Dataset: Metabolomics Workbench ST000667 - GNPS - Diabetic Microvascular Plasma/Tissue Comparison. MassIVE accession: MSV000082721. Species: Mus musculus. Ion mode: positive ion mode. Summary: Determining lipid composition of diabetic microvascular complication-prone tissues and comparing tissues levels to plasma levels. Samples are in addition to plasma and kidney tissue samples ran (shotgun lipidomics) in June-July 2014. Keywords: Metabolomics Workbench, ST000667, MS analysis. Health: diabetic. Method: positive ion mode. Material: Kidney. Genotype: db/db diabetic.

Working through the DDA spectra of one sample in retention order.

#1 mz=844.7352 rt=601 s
237.2203	1
261.2241	1
263.2386	1
311.2592	1
337.2751	1
545.4561	5	C35H61O4+
547.4713	45	C35H63O4+
549.4856	6	C35H65O4+
571.4692	6	C37H63O4+
573.4871	30	C37H65O4+
575.5045	4	C37H67O4+
599.5026	23	C39H67O4+
601.5161	2
809.6994	2
827.7086	16	C53H95O6+
844.7382	100	C53H98NO6+ (precursor)
Identity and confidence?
Lipid: TG 50:4 (C53H94O6, [M+NH4]+).

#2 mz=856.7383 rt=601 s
313.2719	6	C19H37O3+
509.4509	5
521.2623	6
523.4637	6
547.4764	14	C35H63O4+
559.4543	7
559.4875	9
561.4784	8	C35H63NO4+•
563.5031	8	C36H67O4+
571.4671	9
573.4774	14	C36H63NO4+•
597.4938	6
599.5038	18	C39H67O4+
761.5107	9
769.4696	18
773.5219	7
791.5363	11
809.5671	7
821.7047	5	C54H93O5+
839.6772	11
839.7168	6	C54H95O6+
856.7389	100	C54H98NO6+ (precursor)
Which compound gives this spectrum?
The ion is C54H98NO6+. Likely class: Glycerolipids. Confidence 0.91.

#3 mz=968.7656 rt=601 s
227.1792	1
293.2263	3
311.2377	4	C22H31O+
313.2740	5	C19H37O3+
367.2760	1
385.2740	1
621.4865	2
623.5024	79	C41H67O4+
625.5184	2
695.5034	16	C47H67O4+
886.6747	12
933.7294	1
951.7418	12	C63H99O6+
965.6500	2
968.7668	100	C63H102NO6+ (precursor)
What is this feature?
triacylglycerol; TG 60:12; C63H98O6; [M+NH4]+. Sum composition; the individual chains are not resolved.

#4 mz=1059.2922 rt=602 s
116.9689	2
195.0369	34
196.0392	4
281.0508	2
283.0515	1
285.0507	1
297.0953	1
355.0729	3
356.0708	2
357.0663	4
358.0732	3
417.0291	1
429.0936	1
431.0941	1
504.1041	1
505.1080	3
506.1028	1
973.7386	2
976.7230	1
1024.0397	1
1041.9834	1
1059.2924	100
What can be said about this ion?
No confident match or formula.

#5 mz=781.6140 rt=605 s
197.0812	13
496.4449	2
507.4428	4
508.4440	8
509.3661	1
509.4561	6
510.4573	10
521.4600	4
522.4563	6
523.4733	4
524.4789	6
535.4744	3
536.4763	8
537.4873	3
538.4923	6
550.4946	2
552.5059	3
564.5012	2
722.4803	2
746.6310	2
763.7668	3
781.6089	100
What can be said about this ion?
No confident match or formula.

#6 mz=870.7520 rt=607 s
243.2113	1
261.2206	2	C18H29O+
263.2383	1
313.2733	1
337.2745	1
523.4723	2	C33H63O4+
524.4750	1
525.4763	1
547.4738	1
549.4825	1
571.4702	5	C37H63O4+
573.4868	30	C37H65O4+
575.5017	30	C37H67O4+
577.5181	2	C37H69O4+
597.4873	25	C39H65O4+
599.5014	7	C39H67O4+
601.5186	2	C39H69O4+
603.5349	1
625.5165	2	C41H69O4+
835.7131	2	C55H95O5+
853.7246	19	C55H97O6+
870.7529	100	C55H100NO6+ (precursor)
What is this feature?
triacylglycerol; TG 52:5; C55H96O6; [M+NH4]+. Sum composition; the individual chains are not resolved.

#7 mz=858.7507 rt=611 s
195.0329	1
263.2354	1
299.2573	1
339.2915	1
537.4976	1
559.4706	6	C36H63O4+
561.4874	24	C36H65O4+
563.5003	6	C36H67O4+
571.4575	2
573.4845	8	C37H65O4+
575.5092	5
577.5101	1
585.4857	8	C38H65O4+
587.5036	7	C38H67O4+
589.5283	1
599.4981	11
601.5200	7	C39H69O4+
823.7249	2	C54H95O5+
841.7278	7	C54H97O6+
855.9718	1
856.0193	1
858.7502	100	C54H100NO6+ (precursor)
Identity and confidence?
The ion is C54H100NO6+. Likely class: Glycerolipids. Confidence 0.99.

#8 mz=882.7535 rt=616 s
197.0820	3	C10H13O4+
213.1618	1
237.1158	2
293.2268	3	C22H29+
311.2369	2	C22H31O+
537.4868	27	C34H65O4+
565.5211	1
573.4839	1
595.4515	3
595.4722	2	C39H63O4+
597.4849	6	C39H65O4+
599.4911	1
609.4683	1
609.4939	6	C36H67NO6+•
621.4868	3
623.4979	7
646.6786	1
822.6146	3
864.7732	3
865.7007	5
877.7208	41
882.7518	100	C56H100NO6+ (precursor)
What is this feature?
Level 3: TG 53:6 | C56H96O6 | [M+NH4]+. Only the total of carbons and double bonds is known.
